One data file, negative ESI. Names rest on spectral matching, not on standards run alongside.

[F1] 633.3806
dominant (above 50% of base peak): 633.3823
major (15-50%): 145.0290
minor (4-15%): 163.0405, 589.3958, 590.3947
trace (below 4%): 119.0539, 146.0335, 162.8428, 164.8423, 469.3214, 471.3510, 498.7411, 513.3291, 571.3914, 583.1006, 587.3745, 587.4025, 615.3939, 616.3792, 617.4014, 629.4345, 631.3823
C39H53O7-; most likely C39H54O7 as [M-H]-. No structure assigned. tR 91 s. CE 20.
Ranked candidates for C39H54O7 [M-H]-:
- 3-O-Coumaroylarjunolic acid, CC1(C)CCC2(C(=O)O)CCC3(C)C(=CCC4C5(C)CC(O)C(OC(=O)C=Cc6ccc(O)cc6)C(C)(CO)C5CCC43C)C2C1 (0.14)
- 3-O-trans-p-coumaroyltormentic acid, CC1CCC2(C(=O)O)CCC3(C)C(=CCC4C5(C)CC(O)C(OC(=O)C=Cc6ccc(O)cc6)C(C)(C)C5CCC43C)C2C1(C)O (0.07)
- none of these (0.79)
Assigned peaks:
- m/z 633.3823 precursor
- m/z 589.3958 C38H53O5- (CO2 lost)
- m/z 513.3291 C31H45O6-
- m/z 471.3510 C30H47O4-
- m/z 469.3214 C26H45O7-
- m/z 163.0405 C9H7O3-
- m/z 145.0290 C9H5O2-

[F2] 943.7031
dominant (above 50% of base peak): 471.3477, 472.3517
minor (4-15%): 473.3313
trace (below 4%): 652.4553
The ion is C60H95O8-. Another ion of the same compound would help confirm this. tR 103 s. CE 20.
Assigned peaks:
- m/z 473.3313 C29H45O5-
- m/z 471.3477 C30H47O4-

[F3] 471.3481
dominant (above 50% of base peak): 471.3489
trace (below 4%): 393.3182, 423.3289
The ion is C30H47O4-. tR 105 s. CE 20.
Assigned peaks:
- m/z 471.3489 precursor
- m/z 423.3289 C29H43O2- (CH4O2 lost)
- m/z 393.3182 C28H41O- (C2H6O3 lost)

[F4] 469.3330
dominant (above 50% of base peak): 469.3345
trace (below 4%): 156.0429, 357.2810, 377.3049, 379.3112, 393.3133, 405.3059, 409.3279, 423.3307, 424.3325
The ion is C30H45O4-. tR 118 s. CE 20.
Assigned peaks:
- m/z 469.3345 precursor
- m/z 423.3307 C29H43O2- (CH2O2 lost)
- m/z 405.3059 C25H41O4- (C5H4 lost)
- m/z 393.3133 C28H41O- (C2H4O3 lost)
- m/z 377.3049 C24H41O3- (C6H4O lost)
- m/z 357.2810 C24H37O2-

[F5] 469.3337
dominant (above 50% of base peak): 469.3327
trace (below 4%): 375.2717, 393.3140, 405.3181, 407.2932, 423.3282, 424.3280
The ion is C30H45O4-. tR 119 s. CE 20.
Assigned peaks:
- m/z 469.3327 precursor
- m/z 423.3282 C29H43O2- (CH2O2 lost)
- m/z 407.2932 C28H39O2- (C2H6O2 lost)
- m/z 405.3181 C29H41O- (CH2O2 + H2O lost)
- m/z 393.3140 C28H41O- (C2H4O3 lost)
- m/z 375.2717 C27H35O- (C3H10O3 lost)

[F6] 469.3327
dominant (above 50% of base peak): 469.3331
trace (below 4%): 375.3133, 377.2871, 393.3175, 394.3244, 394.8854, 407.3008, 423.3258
The ion is C30H45O4-. tR 119 s. CE 20.
Assigned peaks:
- m/z 469.3331 precursor
- m/z 423.3258 C29H43O2- (CH2O2 lost)
- m/z 407.3008 C28H39O2- (C2H6O2 lost)
- m/z 393.3175 C28H41O- (C2H4O3 lost)
- m/z 377.2871 C27H37O- (C3H8O3 lost)

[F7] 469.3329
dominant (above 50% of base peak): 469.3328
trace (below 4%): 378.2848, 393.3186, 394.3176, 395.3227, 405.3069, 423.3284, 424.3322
The ion is C30H45O4-. tR 120 s. CE 20.
Assigned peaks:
- m/z 469.3328 precursor
- m/z 423.3284 C29H43O2- (CH2O2 lost)
- m/z 393.3186 C28H41O- (C2H4O3 lost)

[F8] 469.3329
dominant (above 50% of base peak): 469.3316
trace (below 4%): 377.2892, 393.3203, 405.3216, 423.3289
The ion is C30H45O4-. tR 121 s. CE 20.
Assigned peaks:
- m/z 469.3316 precursor
- m/z 423.3289 C29H43O2- (CH2O2 lost)
- m/z 405.3216 C29H41O- (CH2O2 + H2O lost)
- m/z 393.3203 C28H41O- (C2H4O3 lost)
- m/z 377.2892 C27H37O- (C3H8O3 lost)

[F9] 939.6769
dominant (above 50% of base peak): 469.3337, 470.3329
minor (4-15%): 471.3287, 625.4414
The ion is C60H91O8-. Another ion of the same compound would help confirm this. tR 121 s. CE 20.
Assigned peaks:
- m/z 469.3337 C30H45O4-

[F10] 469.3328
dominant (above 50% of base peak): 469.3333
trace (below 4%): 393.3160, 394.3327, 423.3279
The ion is C30H45O4-. tR 122 s. CE 20.
Assigned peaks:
- m/z 469.3333 precursor
- m/z 423.3279 C29H43O2- (CH2O2 lost)
- m/z 393.3160 C28H41O- (C2H4O3 lost)

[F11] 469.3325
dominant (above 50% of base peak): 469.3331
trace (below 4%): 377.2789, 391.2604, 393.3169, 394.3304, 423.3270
The ion is C30H45O4-. tR 122 s. CE 20.
Assigned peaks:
- m/z 469.3331 precursor
- m/z 423.3270 C29H43O2- (CH2O2 lost)
- m/z 393.3169 C28H41O- (C2H4O3 lost)

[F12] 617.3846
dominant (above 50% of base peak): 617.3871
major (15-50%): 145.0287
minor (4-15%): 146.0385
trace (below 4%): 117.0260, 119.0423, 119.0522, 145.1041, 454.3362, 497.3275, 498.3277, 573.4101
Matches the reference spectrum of 3-O-E-p-coumaroyl alphitolic acid. Formula C39H54O6, ion [M-H]-, structure C=C(C)C1CCC2(C(=O)O)CCC3(C)C(CCC4C5(C)CC(O)C(OC(=O)C=Cc6ccc(O)cc6)C(C)(C)C5CCC43C)C12. A positional isomer or stereoisomer could give the same spectrum. tR 123 s. CE 20.
Assigned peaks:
- m/z 617.3871 precursor
- m/z 145.0287 C9H5O2-
- m/z 119.0522 C8H7O-

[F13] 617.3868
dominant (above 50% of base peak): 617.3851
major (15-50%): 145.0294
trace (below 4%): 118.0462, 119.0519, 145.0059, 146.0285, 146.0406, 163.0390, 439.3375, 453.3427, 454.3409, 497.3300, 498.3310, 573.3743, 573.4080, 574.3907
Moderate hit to 3-O-E-p-coumaroyl alphitolic acid, C=C(C)C1CCC2(C(=O)O)CCC3(C)C(CCC4C5(C)CC(O)C(OC(=O)C=Cc6ccc(O)cc6)C(C)(C)C5CCC43C)C12; C39H54O6 as [M-H]-. The formula is firmer than the structure. (Prenol lipids). tR 124 s. CE 20.
Assigned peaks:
- m/z 617.3851 precursor
- m/z 497.3300 C31H45O5-
- m/z 453.3427 C30H45O3-
- m/z 145.0294 C9H5O2-
- m/z 119.0519 C8H7O-

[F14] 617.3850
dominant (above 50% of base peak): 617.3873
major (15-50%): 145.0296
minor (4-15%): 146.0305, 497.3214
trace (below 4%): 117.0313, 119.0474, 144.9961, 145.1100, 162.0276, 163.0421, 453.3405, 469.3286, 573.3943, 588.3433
C39H54O6, [M-H]-: 3-O-E-p-coumaroyl alphitolic acid or an isomer (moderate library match). C=C(C)C1CCC2(C(=O)O)CCC3(C)C(CCC4C5(C)CC(O)C(OC(=O)C=Cc6ccc(O)cc6)C(C)(C)C5CCC43C)C12. Compound class: Lipids and lipid-like molecules / Prenol lipids. tR 124 s. CE 20.
Assigned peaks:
- m/z 617.3873 precursor
- m/z 453.3405 C30H45O3-
- m/z 145.0296 C9H5O2-

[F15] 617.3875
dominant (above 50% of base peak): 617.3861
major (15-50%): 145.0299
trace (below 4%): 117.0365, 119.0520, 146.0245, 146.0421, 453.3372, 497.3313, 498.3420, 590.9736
C39H54O6, seen as [M-H]-. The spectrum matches 3-O-E-p-coumaroyl alphitolic acid, C=C(C)C1CCC2(C(=O)O)CCC3(C)C(CCC4C5(C)CC(O)C(OC(=O)C=Cc6ccc(O)cc6)C(C)(C)C5CCC43C)C12 (MSI level 2). Isomers are not excluded. tR 125 s. CE 20.
Assigned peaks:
- m/z 617.3861 precursor
- m/z 497.3313 C31H45O5-
- m/z 453.3372 C30H45O3-
- m/z 145.0299 C9H5O2-
- m/z 119.0520 C8H7O-

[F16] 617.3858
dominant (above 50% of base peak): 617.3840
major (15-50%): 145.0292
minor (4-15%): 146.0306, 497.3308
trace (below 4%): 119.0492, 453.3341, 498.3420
Putatively 3-O-E-p-coumaroyl alphitolic acid (C39H54O6, [M-H]-): C=C(C)C1CCC2(C(=O)O)CCC3(C)C(CCC4C5(C)CC(O)C(OC(=O)C=Cc6ccc(O)cc6)C(C)(C)C5CCC43C)C12. tR 126 s. CE 20.
Assigned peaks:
- m/z 617.3840 precursor
- m/z 497.3308 C31H45O5-
- m/z 453.3341 C30H45O3-
- m/z 145.0292 C9H5O2-
- m/z 119.0492 C8H7O-

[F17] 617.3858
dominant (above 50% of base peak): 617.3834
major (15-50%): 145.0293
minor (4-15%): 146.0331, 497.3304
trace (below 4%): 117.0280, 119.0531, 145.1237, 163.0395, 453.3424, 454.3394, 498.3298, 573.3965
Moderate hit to 3-O-E-p-coumaroyl alphitolic acid, C=C(C)C1CCC2(C(=O)O)CCC3(C)C(CCC4C5(C)CC(O)C(OC(=O)C=Cc6ccc(O)cc6)C(C)(C)C5CCC43C)C12; C39H54O6 as [M-H]-. The formula is firmer than the structure. tR 126 s. CE 20.
Assigned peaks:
- m/z 617.3834 precursor
- m/z 497.3304 C31H45O5-
- m/z 453.3424 C30H45O3-
- m/z 145.0293 C9H5O2-

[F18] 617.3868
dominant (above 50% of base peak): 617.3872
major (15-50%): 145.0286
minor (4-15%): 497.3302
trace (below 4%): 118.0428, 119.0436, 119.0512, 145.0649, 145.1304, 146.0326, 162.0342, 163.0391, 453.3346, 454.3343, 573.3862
[M-H]- of C39H54O6. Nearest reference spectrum 3-O-E-p-coumaroyl alphitolic acid, C=C(C)C1CCC2(C(=O)O)CCC3(C)C(CCC4C5(C)CC(O)C(OC(=O)C=Cc6ccc(O)cc6)C(C)(C)C5CCC43C)C12; the fit is partial, so an isomer is as likely. (Lipids and lipid-like molecules > Prenol lipids). tR 127 s. CE 20.
Assigned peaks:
- m/z 617.3872 precursor
- m/z 497.3302 C31H45O5-
- m/z 453.3346 C30H45O3-
- m/z 145.0286 C9H5O2-
- m/z 119.0512 C8H7O-

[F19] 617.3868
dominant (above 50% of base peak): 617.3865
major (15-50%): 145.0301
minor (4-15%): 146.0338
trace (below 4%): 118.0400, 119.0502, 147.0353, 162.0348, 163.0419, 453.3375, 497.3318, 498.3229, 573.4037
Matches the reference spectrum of 3-O-E-p-coumaroyl alphitolic acid. Formula C39H54O6, ion [M-H]-, structure C=C(C)C1CCC2(C(=O)O)CCC3(C)C(CCC4C5(C)CC(O)C(OC(=O)C=Cc6ccc(O)cc6)C(C)(C)C5CCC43C)C12. A positional isomer or stereoisomer could give the same spectrum. (Lipids and lipid-like molecules / Prenol lipids). tR 127 s. CE 20.
Assigned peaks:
- m/z 617.3865 precursor
- m/z 497.3318 C31H45O5-
- m/z 453.3375 C30H45O3-
- m/z 145.0301 C9H5O2-
- m/z 119.0502 C8H7O-

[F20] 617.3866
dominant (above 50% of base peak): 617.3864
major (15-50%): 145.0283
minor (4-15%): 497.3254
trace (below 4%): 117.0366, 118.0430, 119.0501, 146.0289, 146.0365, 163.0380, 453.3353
Level 2: 3-O-E-p-coumaroyl alphitolic acid | C39H54O6 | [M-H]- | C12CCC3(C)C(CCC4C5C(C(=C)C)CCC5(C(=O)O)CCC43C)C1(C)CC(O)C(OC(=O)C=Cc1ccc(O)cc1)C2(C)C. tR 127 s. CE 20.
Assigned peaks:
- m/z 617.3864 precursor
- m/z 453.3353 C30H45O3-
- m/z 145.0283 C9H5O2-
- m/z 119.0501 C8H7O-

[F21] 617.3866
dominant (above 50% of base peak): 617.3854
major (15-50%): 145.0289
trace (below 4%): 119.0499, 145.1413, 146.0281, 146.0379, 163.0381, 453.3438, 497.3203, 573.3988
C39H54O6, seen as [M-H]-. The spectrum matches 3-O-E-p-coumaroyl alphitolic acid, C=C(C)C1CCC2(C(=O)O)CCC3(C)C(CCC4C5(C)CC(O)C(OC(=O)C=Cc6ccc(O)cc6)C(C)(C)C5CCC43C)C12 (MSI level 2). A positional isomer or stereoisomer could give the same spectrum. (Lipids and lipid-like molecules / Prenol lipids). tR 128 s. CE 20.
Assigned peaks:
- m/z 617.3854 precursor
- m/z 453.3438 C30H45O3-
- m/z 145.0289 C9H5O2-
- m/z 119.0499 C8H7O-

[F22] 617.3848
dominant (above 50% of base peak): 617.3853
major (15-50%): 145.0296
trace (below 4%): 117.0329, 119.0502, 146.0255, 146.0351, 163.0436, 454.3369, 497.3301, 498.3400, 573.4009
[M-H]- of C39H54O6. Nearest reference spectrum 3-O-E-p-coumaroyl alphitolic acid, C=C(C)C1CCC2(C(=O)O)CCC3(C)C(CCC4C5(C)CC(O)C(OC(=O)C=Cc6ccc(O)cc6)C(C)(C)C5CCC43C)C12; the fit is partial, so an isomer is as likely. Class: Prenol lipids. tR 128 s. CE 20.
Assigned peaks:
- m/z 617.3853 precursor
- m/z 497.3301 C31H45O5-
- m/z 145.0296 C9H5O2-
- m/z 119.0502 C8H7O-

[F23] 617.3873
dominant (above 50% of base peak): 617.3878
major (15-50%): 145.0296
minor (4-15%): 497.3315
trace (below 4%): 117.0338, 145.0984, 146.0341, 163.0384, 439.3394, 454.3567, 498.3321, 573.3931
[M-H]- of C39H54O6. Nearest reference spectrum 3-O-E-p-coumaroyl alphitolic acid, C=C(C)C1CCC2(C(=O)O)CCC3(C)C(CCC4C5(C)CC(O)C(OC(=O)C=Cc6ccc(O)cc6)C(C)(C)C5CCC43C)C12; the fit is partial, so an isomer is as likely. tR 128 s. CE 20.
Assigned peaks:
- m/z 617.3878 precursor
- m/z 497.3315 C31H45O5-
- m/z 145.0296 C9H5O2-

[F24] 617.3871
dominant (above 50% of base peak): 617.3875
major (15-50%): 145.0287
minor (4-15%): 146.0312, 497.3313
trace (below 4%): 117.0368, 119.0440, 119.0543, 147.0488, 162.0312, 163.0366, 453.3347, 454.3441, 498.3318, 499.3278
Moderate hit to 3-O-E-p-coumaroyl alphitolic acid, O=C(C=Cc1ccc(O)cc1)OC1C(O)CC2(C)C(CCC3(C)C2CCC2C4C(C(=C)C)CCC4(C(=O)O)CCC23C)C1(C)C; C39H54O6 as [M-H]-. The formula is firmer than the structure. tR 130 s. CE 20.
Assigned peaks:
- m/z 617.3875 precursor
- m/z 497.3313 C31H45O5-
- m/z 453.3347 C30H45O3-
- m/z 145.0287 C9H5O2-

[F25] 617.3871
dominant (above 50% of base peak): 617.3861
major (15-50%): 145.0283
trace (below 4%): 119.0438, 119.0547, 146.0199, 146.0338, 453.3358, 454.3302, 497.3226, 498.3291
C39H54O6, seen as [M-H]-. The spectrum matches 3-O-E-p-coumaroyl alphitolic acid, C1C(O)C(OC(=O)C=Cc2ccc(O)cc2)C(C)(C)C2CCC3(C)C(CCC4C5C(C(=C)C)CCC5(C(=O)O)CCC43C)C12C (MSI level 2). (Prenol lipids). tR 130 s. CE 20.
Assigned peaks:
- m/z 617.3861 precursor
- m/z 453.3358 C30H45O3-
- m/z 145.0283 C9H5O2-

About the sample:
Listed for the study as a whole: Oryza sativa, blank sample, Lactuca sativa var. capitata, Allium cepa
MS platform: Waters Xevo G2 Q-Tof
Sample: organism: Malus domestica; tissue: pericarp
Dataset: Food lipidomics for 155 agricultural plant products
